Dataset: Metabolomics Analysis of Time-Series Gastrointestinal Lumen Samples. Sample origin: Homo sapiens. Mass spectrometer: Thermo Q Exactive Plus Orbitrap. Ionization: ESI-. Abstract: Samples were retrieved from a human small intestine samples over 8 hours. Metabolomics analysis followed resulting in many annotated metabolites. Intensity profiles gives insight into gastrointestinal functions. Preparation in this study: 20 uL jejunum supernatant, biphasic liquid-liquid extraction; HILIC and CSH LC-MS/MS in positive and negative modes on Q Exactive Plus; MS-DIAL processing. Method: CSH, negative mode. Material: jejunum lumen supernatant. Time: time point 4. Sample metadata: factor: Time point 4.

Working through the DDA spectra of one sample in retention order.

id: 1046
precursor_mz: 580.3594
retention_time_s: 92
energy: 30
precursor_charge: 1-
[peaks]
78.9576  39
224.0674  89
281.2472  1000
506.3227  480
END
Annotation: The ion is C28H55NO9P-.
Peaks:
- 506.3227 C25H49NO7P- loss of C3H6O2
- 281.2472 C18H33O2-
- 224.0674 C7H15NO5P-

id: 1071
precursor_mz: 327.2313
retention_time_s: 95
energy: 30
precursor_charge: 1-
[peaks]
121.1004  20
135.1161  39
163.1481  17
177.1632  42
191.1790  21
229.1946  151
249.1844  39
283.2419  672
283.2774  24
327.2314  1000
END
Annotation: Tentative: FA 22:6 (C22H32O2, [M-H]-).
Peaks:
- 327.2314 C22H31O2- (precursor)
- 283.2419 C21H31- loss of CO2
- 249.1844 C16H25O2- loss of C6H6
- 229.1946 C17H25- loss of C5H6O2
- 191.1790 C14H23-
- 177.1632 C13H21-
- 163.1481 C12H19-
- 135.1161 C10H15-

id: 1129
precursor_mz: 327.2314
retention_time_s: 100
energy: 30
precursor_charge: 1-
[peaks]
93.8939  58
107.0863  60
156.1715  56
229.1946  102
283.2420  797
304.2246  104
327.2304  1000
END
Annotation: Lipid FA 22:6 (C22H32O2, [M-H]-); chains and positions are not fixed.
Peaks:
- 327.2304 C22H31O2- (precursor)
- 283.2420 C21H31- loss of CO2
- 229.1946 C17H25- loss of C5H6O2
- 107.0863 C8H11-

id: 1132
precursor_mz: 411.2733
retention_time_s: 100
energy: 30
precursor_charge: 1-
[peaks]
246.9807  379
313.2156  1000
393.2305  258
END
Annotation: The ion is C23H39O6-.
Peaks:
- 313.2156 C21H29O2- loss of C2H10O4

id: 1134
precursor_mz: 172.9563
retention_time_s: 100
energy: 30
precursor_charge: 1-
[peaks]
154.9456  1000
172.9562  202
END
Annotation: The ion is C7H3Cl2O-. May be an in-source fragment.

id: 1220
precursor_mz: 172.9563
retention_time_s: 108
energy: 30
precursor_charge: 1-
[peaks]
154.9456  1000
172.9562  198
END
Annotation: The ion is C7H3Cl2O-. May be an in-source fragment.

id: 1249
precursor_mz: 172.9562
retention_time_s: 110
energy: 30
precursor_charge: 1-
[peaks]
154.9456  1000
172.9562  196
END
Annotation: The ion is C7H3Cl2O-. May be an in-source fragment.

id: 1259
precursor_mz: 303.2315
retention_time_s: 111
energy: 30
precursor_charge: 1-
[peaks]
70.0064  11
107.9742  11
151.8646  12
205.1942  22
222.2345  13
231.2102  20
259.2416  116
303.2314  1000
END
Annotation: The ion is C20H31O2-. Likely class: Fatty Acyls. May be an in-source fragment.
Peaks:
- 303.2314 C20H31O2- (precursor)
- 259.2416 C19H31- loss of CO2
- 231.2102 C17H27- loss of C3H4O2
- 205.1942 C15H25- loss of C5H6O2

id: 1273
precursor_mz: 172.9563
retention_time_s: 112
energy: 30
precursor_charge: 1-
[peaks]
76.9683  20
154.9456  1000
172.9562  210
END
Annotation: The ion is C7H3Cl2O-. May be an in-source fragment.

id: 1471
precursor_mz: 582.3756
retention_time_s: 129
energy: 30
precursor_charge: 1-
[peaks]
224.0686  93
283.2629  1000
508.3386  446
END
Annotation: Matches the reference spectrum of LPC 18:0: C26H54NO7P, ion [M+CH3COO]-. The spectrum gives chain length, not branching or attachment site.
Peaks:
- 508.3386 C25H51NO7P- loss of C3H6O2
- 283.2629 C18H35O2-
- 224.0686 C7H15NO5P-

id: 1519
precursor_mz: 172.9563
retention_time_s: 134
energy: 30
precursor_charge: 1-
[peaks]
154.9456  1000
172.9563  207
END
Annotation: The ion is C7H3Cl2O-. May be an in-source fragment.

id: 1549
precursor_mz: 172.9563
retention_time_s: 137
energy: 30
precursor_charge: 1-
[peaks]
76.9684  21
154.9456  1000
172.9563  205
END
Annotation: The ion is C7H3Cl2O-. May be an in-source fragment.

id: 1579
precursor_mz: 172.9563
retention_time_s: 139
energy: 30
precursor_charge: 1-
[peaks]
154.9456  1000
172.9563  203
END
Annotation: The ion is C7H3Cl2O-. May be an in-source fragment.

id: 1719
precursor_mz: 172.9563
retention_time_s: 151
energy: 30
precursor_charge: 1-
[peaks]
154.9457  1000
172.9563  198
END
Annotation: The ion is C7H3Cl2O-. May be an in-source fragment.

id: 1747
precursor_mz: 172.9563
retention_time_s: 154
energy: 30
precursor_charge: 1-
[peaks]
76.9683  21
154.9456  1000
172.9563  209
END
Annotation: The ion is C7H3Cl2O-. May be an in-source fragment.

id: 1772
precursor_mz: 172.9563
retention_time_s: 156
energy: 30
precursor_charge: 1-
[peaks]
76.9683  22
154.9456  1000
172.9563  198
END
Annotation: The ion is C7H3Cl2O-. May be an in-source fragment.

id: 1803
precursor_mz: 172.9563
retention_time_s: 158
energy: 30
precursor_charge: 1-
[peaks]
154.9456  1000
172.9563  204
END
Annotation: The ion is C7H3Cl2O-. May be an in-source fragment.

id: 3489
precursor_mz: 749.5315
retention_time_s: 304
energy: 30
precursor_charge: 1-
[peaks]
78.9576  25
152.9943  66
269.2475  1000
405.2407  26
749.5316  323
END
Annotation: Fragments are those of a phosphatidylglycerol (or its isomer BMP). Mass fits PG 17:0_17:0, C40H79O10P, as [M-H]-. Branching and the place of the chain on the backbone are not determined.
Peaks:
- 749.5316 C40H78O10P- (precursor)
- 269.2475 C17H33O2-
- 152.9943 C3H6O5P-

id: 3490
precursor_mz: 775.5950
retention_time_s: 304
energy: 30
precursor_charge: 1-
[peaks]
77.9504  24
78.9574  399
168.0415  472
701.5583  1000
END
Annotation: Likely formula C40H81N2O6P ([M+CH3COO]-, ion C42H84N2O8P-).
Peaks:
- 701.5583 C39H78N2O6P- loss of C3H6O2
- 168.0415 C4H11NO4P-

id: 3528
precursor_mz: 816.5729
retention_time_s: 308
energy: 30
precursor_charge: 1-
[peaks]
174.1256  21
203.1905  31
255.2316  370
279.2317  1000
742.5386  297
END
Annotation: Fragments are those of a phosphatidylcholine. Mass fits PC 16:0_18:2, C42H80NO8P, as [M+CH3COO]-. Chain lengths come from the fragments; sn-positions and double-bond positions are open.
Peaks:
- 279.2317 C18H31O2-
- 255.2316 C16H31O2-

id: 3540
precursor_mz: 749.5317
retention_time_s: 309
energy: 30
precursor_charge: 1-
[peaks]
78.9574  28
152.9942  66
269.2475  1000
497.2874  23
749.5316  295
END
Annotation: Fragments are those of a phosphatidylglycerol (or its isomer BMP). Mass fits PG 17:0_17:0, C40H79O10P, as [M-H]-. Branching and the place of the chain on the backbone are not determined.
Peaks:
- 749.5316 C40H78O10P- (precursor)
- 269.2475 C17H33O2-
- 152.9942 C3H6O5P-

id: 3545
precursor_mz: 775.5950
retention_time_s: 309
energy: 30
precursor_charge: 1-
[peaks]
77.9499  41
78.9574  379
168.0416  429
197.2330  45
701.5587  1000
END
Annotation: Likely formula C40H81N2O6P ([M+CH3COO]-, ion C42H84N2O8P-).
Peaks:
- 701.5587 C39H78N2O6P- loss of C3H6O2
- 168.0416 C4H11NO4P-

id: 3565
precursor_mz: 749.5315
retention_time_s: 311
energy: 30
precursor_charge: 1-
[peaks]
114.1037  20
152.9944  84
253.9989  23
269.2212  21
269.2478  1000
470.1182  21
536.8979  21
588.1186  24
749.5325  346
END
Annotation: PG 17:0_17:0, C40H79O10P, [M-H]-; phosphatidylglycerol (or its isomer BMP) by its class-specific fragments. The spectrum gives chain length, not branching or attachment site.
Peaks:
- 749.5325 C40H78O10P- (precursor)
- 269.2478 C17H33O2-
- 152.9944 C3H6O5P-

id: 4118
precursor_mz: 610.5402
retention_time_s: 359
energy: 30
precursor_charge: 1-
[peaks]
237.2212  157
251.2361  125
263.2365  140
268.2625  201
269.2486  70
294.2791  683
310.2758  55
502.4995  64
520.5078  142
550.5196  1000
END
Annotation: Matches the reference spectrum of Cer 35:1;O2: C35H69NO3, ion [M+CH3COO]-. Only the total of carbons and double bonds is known.
Peaks:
- 550.5196 C35H68NO3- loss of C2H4O2
- 520.5078 C34H66NO2- loss of C3H6O3
- 294.2791 C19H36NO-
- 268.2625 C17H34NO-
- 263.2365 C18H31O-
- 251.2361 C17H31O-
- 237.2212 C16H29O-

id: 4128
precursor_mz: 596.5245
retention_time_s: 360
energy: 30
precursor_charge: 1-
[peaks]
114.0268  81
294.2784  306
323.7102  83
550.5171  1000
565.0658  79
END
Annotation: The ion is C36H70NO5-.
Peaks:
- 550.5171 C35H68NO3- loss of CH2O2
- 294.2784 C19H36NO-

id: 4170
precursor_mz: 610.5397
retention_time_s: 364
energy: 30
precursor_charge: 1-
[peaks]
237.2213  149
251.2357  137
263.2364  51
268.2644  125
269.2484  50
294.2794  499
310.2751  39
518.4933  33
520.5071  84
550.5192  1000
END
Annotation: Cer 35:1;O2, C35H69NO3, [M+CH3COO]- (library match).
Peaks:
- 550.5192 C35H68NO3- loss of C2H4O2
- 518.4933 C34H64NO2- loss of C3H8O3
- 294.2794 C19H36NO-
- 269.2484 C17H33O2-
- 268.2644 C17H34NO-
- 263.2364 C18H31O-
- 251.2357 C17H31O-
- 237.2213 C16H29O-

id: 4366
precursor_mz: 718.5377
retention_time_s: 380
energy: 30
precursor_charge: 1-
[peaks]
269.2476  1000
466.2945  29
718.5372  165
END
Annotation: Likely formula C39H78NO8P ([M-H]-, ion C39H77NO8P-).
Peaks:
- 718.5372 C39H77NO8P- (precursor)
- 269.2476 C17H33O2-

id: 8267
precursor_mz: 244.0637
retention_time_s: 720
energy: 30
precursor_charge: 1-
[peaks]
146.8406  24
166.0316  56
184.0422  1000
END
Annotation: The ion is C10H14NO4S-.
Peaks:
- 184.0422 C8H10NO2S- loss of C2H4O2
- 166.0316 C8H8NOS- loss of C2H6O3

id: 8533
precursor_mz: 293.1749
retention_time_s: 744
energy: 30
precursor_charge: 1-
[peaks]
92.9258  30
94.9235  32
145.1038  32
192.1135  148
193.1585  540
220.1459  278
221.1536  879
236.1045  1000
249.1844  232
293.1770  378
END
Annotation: The ion is best explained as C17H25O4-.
Peaks:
- 293.1770 C17H25O4- (precursor)
- 249.1844 C16H25O2- loss of CO2
- 236.1045 C13H16O4-•
- 221.1536 C14H21O2- loss of C3H4O2
- 220.1459 C14H20O2-•
- 193.1585 C13H21O-
- 192.1135 C12H16O2-•

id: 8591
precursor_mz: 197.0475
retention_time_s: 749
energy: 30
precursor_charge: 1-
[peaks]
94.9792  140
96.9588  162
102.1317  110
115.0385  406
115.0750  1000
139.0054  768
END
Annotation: Formula only (level 4): C6H14O5S, [M-H]-.
Peaks:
- 139.0054 C3H7O4S- loss of C3H6O
- 115.0750 C6H11O2- loss of H2O3S
- 115.0385 C5H7O3- loss of CH6O2S
- 96.9588 HO4S-
- 94.9792 CH3O3S-
